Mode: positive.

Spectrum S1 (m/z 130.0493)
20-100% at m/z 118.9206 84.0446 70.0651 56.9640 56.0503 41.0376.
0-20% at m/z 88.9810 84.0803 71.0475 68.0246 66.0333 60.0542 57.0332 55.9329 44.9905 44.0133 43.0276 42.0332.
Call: Composition C5H8NO3+; not identified further. Observed at 53 s.
Fragment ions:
41.0376 C3H5+ (C2H3NO3 lost)
42.0332 C2H4N+ (C3H4O3 lost)
44.0133 CH2NO+ (C4H6O2 lost)
57.0332 C3H5O+ (C2H3NO2 lost)
66.0333 C4H4N+ (CH2O2 + H2O lost)
84.0446 C4H6NO+ (CH2O2 lost)

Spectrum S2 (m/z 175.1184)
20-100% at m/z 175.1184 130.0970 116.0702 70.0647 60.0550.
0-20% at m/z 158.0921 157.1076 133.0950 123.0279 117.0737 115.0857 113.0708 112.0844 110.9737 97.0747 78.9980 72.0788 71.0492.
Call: [M+H]+ of Arginine (C6H14N4O2); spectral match. N=C(N)NCCCC(N)C(=O)O A positional isomer or stereoisomer could give the same spectrum. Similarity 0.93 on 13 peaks. Observed at 54 s.
Fragment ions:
70.0647 C4H8N+
71.0492 C4H7O+
97.0747 C5H9N2+ (CH6N2O2 lost)
113.0708 C5H9N2O+ (CH6N2O lost)
115.0857 C5H11N2O+ (CH4N2O lost)
116.0702 C5H10NO2+ (piece *CCCC(N)C(=O)O)
130.0970 C5H12N3O+ (CH3NO lost)
157.1076 C6H13N4O+ (H2O lost)
158.0921 C6H12N3O2+ (NH3 lost)
175.1184 C6H15N4O2+ precursor

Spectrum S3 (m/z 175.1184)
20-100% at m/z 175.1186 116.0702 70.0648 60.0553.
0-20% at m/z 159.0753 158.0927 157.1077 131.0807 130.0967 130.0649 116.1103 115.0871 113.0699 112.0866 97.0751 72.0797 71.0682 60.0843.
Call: Neutral formula C6H14N4O2 ([M+H]+); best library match Arginine, SMILES N=C(N)NCCCC(N)C(=O)O. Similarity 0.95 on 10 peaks. Observed at 57 s.
Fragment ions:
70.0648 C4H8N+
72.0797 C4H10N+
112.0866 C5H10N3+ (CH5NO2 lost)
113.0699 C5H9N2O+ (CH6N2O lost)
115.0871 C5H11N2O+ (CH4N2O lost)
116.0702 C5H10NO2+ (piece *CCCC(N)C(=O)O)
130.0967 C5H12N3O+ (CH3NO lost)
157.1077 C6H13N4O+ (H2O lost)
158.0927 C6H12N3O2+ (NH3 lost)
175.1186 C6H15N4O2+ precursor

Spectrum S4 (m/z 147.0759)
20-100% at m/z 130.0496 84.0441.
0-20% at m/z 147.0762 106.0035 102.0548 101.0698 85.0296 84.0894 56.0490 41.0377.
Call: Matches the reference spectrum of Glutamine. Formula C5H10N2O3, ion [M+H]+, structure N=C(O)CCC(N)C(=O)O. Regioisomers cannot be ruled out by MS2. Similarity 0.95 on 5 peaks. Observed at 57 s.
Fragment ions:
56.0490 C3H6N+ (C2H5NO3 lost)
84.0441 C4H6NO+ (CH5NO2 lost)
101.0698 C4H9N2O+ (CH2O2 lost)
102.0548 C4H8NO2+ (CH3NO lost)
130.0496 C5H8NO3+ (NH3 lost)
147.0762 C5H11N2O3+ precursor

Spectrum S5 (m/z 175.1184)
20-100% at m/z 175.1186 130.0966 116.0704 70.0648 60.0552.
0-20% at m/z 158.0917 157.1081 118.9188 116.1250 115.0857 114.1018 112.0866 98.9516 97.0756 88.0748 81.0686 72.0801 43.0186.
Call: Level 2: Arginine | C6H14N4O2 | [M+H]+ | N=C(N)NCCCC(N)C(=O)O Regioisomers cannot be ruled out by MS2. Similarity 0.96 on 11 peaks. Observed at 59 s.
Fragment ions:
70.0648 C4H8N+
72.0801 C4H10N+
112.0866 C5H10N3+ (CH5NO2 lost)
114.1018 C5H12N3+ (CH3NO2 lost)
115.0857 C5H11N2O+ (CH4N2O lost)
116.0704 C5H10NO2+ (piece *CCCC(N)C(=O)O)
130.0966 C5H12N3O+ (CH3NO lost)
157.1081 C6H13N4O+ (H2O lost)
158.0917 C6H12N3O2+ (NH3 lost)
175.1186 C6H15N4O2+ precursor

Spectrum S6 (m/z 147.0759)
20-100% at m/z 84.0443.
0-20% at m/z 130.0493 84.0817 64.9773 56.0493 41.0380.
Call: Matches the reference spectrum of Glutamine. Formula C5H10N2O3, ion [M+H]+, structure N=C(O)CCC(N)C(=O)O. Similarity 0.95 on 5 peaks. Observed at 59 s.
Fragment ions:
41.0380 C3H5+
56.0493 C3H6N+ (C2H5NO3 lost)
84.0443 C4H6NO+ (CH5NO2 lost)
130.0493 C5H8NO3+ (NH3 lost)

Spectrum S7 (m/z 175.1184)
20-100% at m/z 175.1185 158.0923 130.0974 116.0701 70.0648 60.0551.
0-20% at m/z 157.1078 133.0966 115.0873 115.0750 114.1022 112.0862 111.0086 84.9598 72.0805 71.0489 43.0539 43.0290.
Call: Arginine, C6H14N4O2, [M+H]+, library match (level 2). SMILES N=C(N)NCCCC(N)C(=O)O Isomers are not excluded. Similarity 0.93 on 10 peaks. Observed at 60 s.
Fragment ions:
70.0648 C4H8N+
72.0805 C4H10N+
112.0862 C5H10N3+ (CH5NO2 lost)
114.1022 C5H12N3+ (CH3NO2 lost)
116.0701 C5H10NO2+ (piece *CCCC(N)C(=O)O)
130.0974 C5H12N3O+ (CH3NO lost)
157.1078 C6H13N4O+ (H2O lost)
158.0923 C6H12N3O2+ (NH3 lost)
175.1185 C6H15N4O2+ precursor

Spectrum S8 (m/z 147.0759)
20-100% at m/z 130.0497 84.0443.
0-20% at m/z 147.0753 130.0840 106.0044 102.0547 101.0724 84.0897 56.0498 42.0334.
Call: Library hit: Glutamine; C5H10N2O3; [M+H]+; N=C(O)CCC(N)C(=O)O. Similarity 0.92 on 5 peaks. Observed at 61 s.
Fragment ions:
56.0498 C3H6N+ (C2H5NO3 lost)
84.0443 C4H6NO+ (CH5NO2 lost)
102.0547 C4H8NO2+ (CH3NO lost)
130.0497 C5H8NO3+ (NH3 lost)
147.0753 C5H11N2O3+ precursor

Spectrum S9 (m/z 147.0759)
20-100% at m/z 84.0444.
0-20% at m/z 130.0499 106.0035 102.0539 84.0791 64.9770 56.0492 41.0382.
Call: [M+H]+ of C5H10N2O3: Glutamine, NC(=O)CCC(N)C(=O)O. Observed at 61 s.
Structure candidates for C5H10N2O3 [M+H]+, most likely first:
Glutamine, NC(=O)CCC(N)C(=O)O 0.93
other 0.07
Fragment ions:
41.0382 C3H5+
56.0492 C3H6N+ (C2H5NO3 lost)
84.0444 C4H6NO+ (CH5NO2 lost)

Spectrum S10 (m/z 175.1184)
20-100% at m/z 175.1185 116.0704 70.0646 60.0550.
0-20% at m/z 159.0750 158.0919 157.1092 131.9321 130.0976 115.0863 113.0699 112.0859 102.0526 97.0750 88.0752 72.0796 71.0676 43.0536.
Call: Putatively Arginine (C6H14N4O2, [M+H]+): N=C(N)NCCCC(N)C(=O)O. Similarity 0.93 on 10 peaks. Observed at 62 s.
Fragment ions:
70.0646 C4H8N+
72.0796 C4H10N+
112.0859 C5H10N3+ (CH5NO2 lost)
113.0699 C5H9N2O+ (CH6N2O lost)
115.0863 C5H11N2O+ (CH4N2O lost)
116.0704 C5H10NO2+ (piece *CCCC(N)C(=O)O)
130.0976 C5H12N3O+ (CH3NO lost)
158.0919 C6H12N3O2+ (NH3 lost)
175.1185 C6H15N4O2+ precursor

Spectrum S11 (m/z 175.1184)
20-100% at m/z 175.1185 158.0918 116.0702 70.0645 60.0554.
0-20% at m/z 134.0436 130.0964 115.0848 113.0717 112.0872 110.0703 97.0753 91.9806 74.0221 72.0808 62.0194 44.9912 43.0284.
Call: Arginine, C6H14N4O2, [M+H]+, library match (level 2). SMILES N=C(N)NCCCC(N)C(=O)O. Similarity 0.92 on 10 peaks. Observed at 65 s.
Fragment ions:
70.0645 C4H8N+
72.0808 C4H10N+
112.0872 C5H10N3+ (CH5NO2 lost)
116.0702 C5H10NO2+ (piece *CCCC(N)C(=O)O)
130.0964 C5H12N3O+ (CH3NO lost)
158.0918 C6H12N3O2+ (NH3 lost)
175.1185 C6H15N4O2+ precursor

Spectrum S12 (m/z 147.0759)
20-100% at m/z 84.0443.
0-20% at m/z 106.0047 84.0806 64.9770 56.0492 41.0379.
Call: Putatively Glutamine (C5H10N2O3, [M+H]+): N=C(O)CCC(N)C(=O)O No standard was run, so an isomer is possible. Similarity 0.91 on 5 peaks. Observed at 65 s.
Fragment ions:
41.0379 C3H5+
56.0492 C3H6N+ (C2H5NO3 lost)
84.0443 C4H6NO+ (CH5NO2 lost)

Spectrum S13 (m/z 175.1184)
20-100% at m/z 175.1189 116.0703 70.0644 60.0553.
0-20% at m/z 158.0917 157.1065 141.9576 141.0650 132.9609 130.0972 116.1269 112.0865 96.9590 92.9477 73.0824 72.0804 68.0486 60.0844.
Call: C6H14N4O2, seen as [M+H]+. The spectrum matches Arginine, N=C(N)NCCCC(N)C(=O)O (MSI level 2). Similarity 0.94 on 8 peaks. Observed at 66 s.
Fragment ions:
70.0644 C4H8N+
72.0804 C4H10N+
112.0865 C5H10N3+ (CH5NO2 lost)
116.0703 C5H10NO2+ (piece *CCCC(N)C(=O)O)
130.0972 C5H12N3O+ (CH3NO lost)
158.0917 C6H12N3O2+ (NH3 lost)
175.1189 C6H15N4O2+ precursor

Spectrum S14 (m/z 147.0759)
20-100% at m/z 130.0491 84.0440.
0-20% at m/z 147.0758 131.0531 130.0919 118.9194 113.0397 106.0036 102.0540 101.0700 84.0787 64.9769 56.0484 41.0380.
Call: Level 2: Glutamine | C5H10N2O3 | [M+H]+ | N=C(O)CCC(N)C(=O)O Isomers are not excluded. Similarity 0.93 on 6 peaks. Observed at 67 s.
Fragment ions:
56.0484 C3H6N+ (C2H5NO3 lost)
84.0440 C4H6NO+ (CH5NO2 lost)
101.0700 C4H9N2O+ (CH2O2 lost)
102.0540 C4H8NO2+ (CH3NO lost)
130.0491 C5H8NO3+ (NH3 lost)
147.0758 C5H11N2O3+ precursor

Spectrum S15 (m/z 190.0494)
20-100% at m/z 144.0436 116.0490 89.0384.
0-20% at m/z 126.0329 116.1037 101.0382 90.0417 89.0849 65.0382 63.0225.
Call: Neutral formula C10H7NO3 ([M+H]+); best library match Kynurenic acid, SMILES c12ccccc1c(=O)cc(C(=O)O)[nH]2. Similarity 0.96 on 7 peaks. Observed at 68 s.
Fragment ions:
63.0225 C5H3+
65.0382 C5H5+
89.0384 C7H5+
101.0382 C8H5+ (C2H3NO3 lost)
116.0490 C8H6N+ (C2H2O3 lost)
144.0436 C9H6NO+ (CH2O2 lost)

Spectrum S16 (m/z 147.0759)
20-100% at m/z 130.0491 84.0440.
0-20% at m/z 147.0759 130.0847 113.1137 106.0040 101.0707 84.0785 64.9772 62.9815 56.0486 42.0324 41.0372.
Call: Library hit: Glutamine; C5H10N2O3; [M+H]+; O=C(O)C(N)CCC(=N)O. No standard was run, so an isomer is possible. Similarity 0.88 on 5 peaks. Observed at 70 s.
Fragment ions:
56.0486 C3H6N+ (C2H5NO3 lost)
84.0440 C4H6NO+ (CH5NO2 lost)
101.0707 C4H9N2O+ (CH2O2 lost)
130.0491 C5H8NO3+ (NH3 lost)
147.0759 C5H11N2O3+ precursor

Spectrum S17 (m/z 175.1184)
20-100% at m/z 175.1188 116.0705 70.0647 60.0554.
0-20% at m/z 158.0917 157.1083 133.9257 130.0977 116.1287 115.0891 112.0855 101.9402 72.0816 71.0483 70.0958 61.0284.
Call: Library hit: Arginine; C6H14N4O2; [M+H]+; N=C(N)NCCCC(N)C(=O)O. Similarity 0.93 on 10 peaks. Observed at 71 s.
Fragment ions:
70.0647 C4H8N+
112.0855 C5H10N3+ (CH5NO2 lost)
116.0705 C5H10NO2+ (piece *CCCC(N)C(=O)O)
130.0977 C5H12N3O+ (CH3NO lost)
157.1083 C6H13N4O+ (H2O lost)
158.0917 C6H12N3O2+ (NH3 lost)
175.1188 C6H15N4O2+ precursor

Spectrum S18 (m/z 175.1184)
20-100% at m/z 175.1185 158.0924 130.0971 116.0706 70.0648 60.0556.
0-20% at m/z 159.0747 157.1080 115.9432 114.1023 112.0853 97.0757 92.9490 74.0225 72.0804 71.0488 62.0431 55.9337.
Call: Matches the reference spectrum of Arginine. Formula C6H14N4O2, ion [M+H]+, structure N=C(N)NCCCC(N)C(=O)O. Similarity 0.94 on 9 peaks. Observed at 72 s.
Fragment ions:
70.0648 C4H8N+
72.0804 C4H10N+
114.1023 C5H12N3+ (CH3NO2 lost)
116.0706 C5H10NO2+ (piece *CCCC(N)C(=O)O)
130.0971 C5H12N3O+ (CH3NO lost)
157.1080 C6H13N4O+ (H2O lost)
158.0924 C6H12N3O2+ (NH3 lost)
175.1185 C6H15N4O2+ precursor

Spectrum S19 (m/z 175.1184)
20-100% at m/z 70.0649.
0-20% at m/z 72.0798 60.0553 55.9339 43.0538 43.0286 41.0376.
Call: [M+H]+ of Arginine (C6H14N4O2); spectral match. N=C(N)NCCCC(N)C(=O)O. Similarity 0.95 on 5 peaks. Observed at 72 s.
Fragment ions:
41.0376 C3H5+
43.0538 C3H7+
70.0649 C4H8N+

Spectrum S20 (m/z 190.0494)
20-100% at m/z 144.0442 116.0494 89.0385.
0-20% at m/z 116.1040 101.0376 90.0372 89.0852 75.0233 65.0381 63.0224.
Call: Level 2: Kynurenic acid | C10H7NO3 | [M+H]+ | O=C(O)c1cc(=O)c2ccccc2[nH]1. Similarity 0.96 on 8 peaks. Observed at 76 s.
Fragment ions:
63.0224 C5H3+
65.0381 C5H5+
89.0385 C7H5+
101.0376 C8H5+ (C2H3NO3 lost)
116.0494 C8H6N+ (C2H2O3 lost)
144.0442 C9H6NO+ (CH2O2 lost)

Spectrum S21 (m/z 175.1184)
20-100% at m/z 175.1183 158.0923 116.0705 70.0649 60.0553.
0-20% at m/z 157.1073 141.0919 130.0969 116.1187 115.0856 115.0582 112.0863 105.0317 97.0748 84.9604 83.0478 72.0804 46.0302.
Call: [M+H]+ of Arginine (C6H14N4O2); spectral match. N=C(N)NCCCC(N)C(=O)O. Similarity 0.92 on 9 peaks. Observed at 76 s.
Fragment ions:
70.0649 C4H8N+
72.0804 C4H10N+
112.0863 C5H10N3+ (CH5NO2 lost)
115.0856 C5H11N2O+ (CH4N2O lost)
116.0705 C5H10NO2+ (piece *CCCC(N)C(=O)O)
130.0969 C5H12N3O+ (CH3NO lost)
157.1073 C6H13N4O+ (H2O lost)
158.0923 C6H12N3O2+ (NH3 lost)
175.1183 C6H15N4O2+ precursor

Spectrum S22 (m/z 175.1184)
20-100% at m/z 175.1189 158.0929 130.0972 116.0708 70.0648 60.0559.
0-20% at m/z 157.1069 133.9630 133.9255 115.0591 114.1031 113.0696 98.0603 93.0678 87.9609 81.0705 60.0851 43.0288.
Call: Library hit: Arginine; C6H14N4O2; [M+H]+; C(=O)(O)C(N)CCCNC(=N)N. No standard was run, so an isomer is possible. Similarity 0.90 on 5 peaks. Observed at 78 s.
Fragment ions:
70.0648 C4H8N+
116.0708 C5H10NO2+ (piece *CCCC(N)C(=O)O)
130.0972 C5H12N3O+ (CH3NO lost)
175.1189 C6H15N4O2+ precursor

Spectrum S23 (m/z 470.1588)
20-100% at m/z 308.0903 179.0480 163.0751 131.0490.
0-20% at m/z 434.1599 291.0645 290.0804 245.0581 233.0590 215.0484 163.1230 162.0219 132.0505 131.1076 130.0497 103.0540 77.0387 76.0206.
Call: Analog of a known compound (COc1cc(CNC(CCC(=O)NC(CS)C(=O)NCC(=O)O)C(=O)O)ccc1O); mass difference +26.0157, +C2H2. 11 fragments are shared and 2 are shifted. So [M+H]+ of C20H27N3O8S. The scaffold is a hypothesis. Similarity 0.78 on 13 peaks. Observed at 82 s.
Fragment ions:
76.0206 C2H6NS+
130.0497 C5H8NO3+
162.0219 C5H8NO3S+
163.0751 C10H11O2+

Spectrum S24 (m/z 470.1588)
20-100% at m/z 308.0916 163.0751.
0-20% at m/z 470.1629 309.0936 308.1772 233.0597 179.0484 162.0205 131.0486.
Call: C20H28N3O8S+; most likely C20H27N3O8S as [M+H]+. No structure assigned. Observed at 83 s.
Structure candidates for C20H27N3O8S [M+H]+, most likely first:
COc1cc(C=CCSCC(NC(=O)CCC(N)C(=O)O)C(=O)NCC(=O)O)ccc1O 0.23
COc1cc(C=CCNC(CCC(=O)NC(CS)C(=O)NCC(=O)O)C(=O)O)ccc1O (in silico) 0.05
other 0.72
Fragment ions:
131.0486 C9H7O+
163.0751 C10H11O2+
233.0597 C16H9O2+

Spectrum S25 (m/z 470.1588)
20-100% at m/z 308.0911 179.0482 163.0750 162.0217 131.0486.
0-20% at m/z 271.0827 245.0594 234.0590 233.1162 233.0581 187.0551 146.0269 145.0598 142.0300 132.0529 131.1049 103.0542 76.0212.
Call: C20H28N3O8S+; most likely C20H27N3O8S as [M+H]+. No structure assigned. Class: Carboxylic acids and derivatives. Observed at 83 s.
Structure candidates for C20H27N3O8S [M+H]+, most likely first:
COc1cc(C=CCSCC(NC(=O)CCC(N)C(=O)O)C(=O)NCC(=O)O)ccc1O 0.23
COc1cc(C=CCNC(CCC(=O)NC(CS)C(=O)NCC(=O)O)C(=O)O)ccc1O (in silico) 0.05
other 0.72
Fragment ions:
76.0212 C2H6NS+
103.0542 C8H7+
131.0486 C9H7O+
162.0217 C5H8NO3S+
163.0750 C10H11O2+

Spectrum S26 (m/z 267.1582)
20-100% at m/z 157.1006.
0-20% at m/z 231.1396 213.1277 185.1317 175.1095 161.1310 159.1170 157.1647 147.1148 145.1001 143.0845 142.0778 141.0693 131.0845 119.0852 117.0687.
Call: Composition C15H23O4+; not identified further. Observed at 85 s.
Fragment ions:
157.1006 C12H13+
159.1170 C12H15+
161.1310 C12H17+
185.1317 C14H17+ (CH6O4 lost)

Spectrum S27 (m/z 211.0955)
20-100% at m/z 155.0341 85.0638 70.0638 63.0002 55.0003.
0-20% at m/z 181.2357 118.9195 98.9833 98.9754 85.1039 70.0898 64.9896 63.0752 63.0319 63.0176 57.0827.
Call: No confident match or formula. Observed at 92 s.

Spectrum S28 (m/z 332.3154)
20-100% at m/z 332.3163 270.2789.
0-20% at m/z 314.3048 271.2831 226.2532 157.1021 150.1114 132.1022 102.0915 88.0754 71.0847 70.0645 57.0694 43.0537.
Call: C19H42NO3+; most likely C19H41NO3 as [M+H]+. No structure assigned. Observed at 98 s.
Structure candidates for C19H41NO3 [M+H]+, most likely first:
CCCCCCCCCCCCCN(CCO)CCOCCO (in silico) 0.20
other 0.80
Fragment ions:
57.0694 C4H9+
70.0645 C4H8N+
88.0754 C4H10NO+
102.0915 C5H12NO+
270.2789 C17H36NO+ (C2H6O2 lost)
314.3048 C19H40NO2+ (H2O lost)
332.3163 C19H42NO3+ precursor

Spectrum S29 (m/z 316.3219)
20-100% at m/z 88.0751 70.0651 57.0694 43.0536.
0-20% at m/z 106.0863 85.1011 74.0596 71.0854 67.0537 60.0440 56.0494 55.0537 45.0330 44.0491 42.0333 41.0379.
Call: C19H42NO2+; most likely C19H41NO2 as [M+H]+. No structure assigned. Observed at 102 s.
Structure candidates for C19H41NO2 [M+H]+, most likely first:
2-[2-hydroxyethyl(pentadecyl)amino]ethanol, CCCCCCCCCCCCCCCN(CCO)CCO 0.44
2-[2-hydroxyethyl(13-methyltetradecyl)amino]ethanol, CC(C)CCCCCCCCCCCCN(CCO)CCO 0.04
other 0.52
Fragment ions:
41.0379 C3H5+
42.0333 C2H4N+
43.0536 C3H7+
44.0491 C2H6N+
45.0330 C2H5O+
56.0494 C3H6N+
57.0694 C4H9+
60.0440 C2H6NO+
70.0651 C4H8N+
71.0854 C5H11+
74.0596 C3H8NO+
88.0751 C4H10NO+
106.0863 C4H12NO2+

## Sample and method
Source: Thapsia garganica
Preparation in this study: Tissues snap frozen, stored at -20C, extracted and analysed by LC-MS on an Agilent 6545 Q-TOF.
Data set: Thapsia Chemical Defense
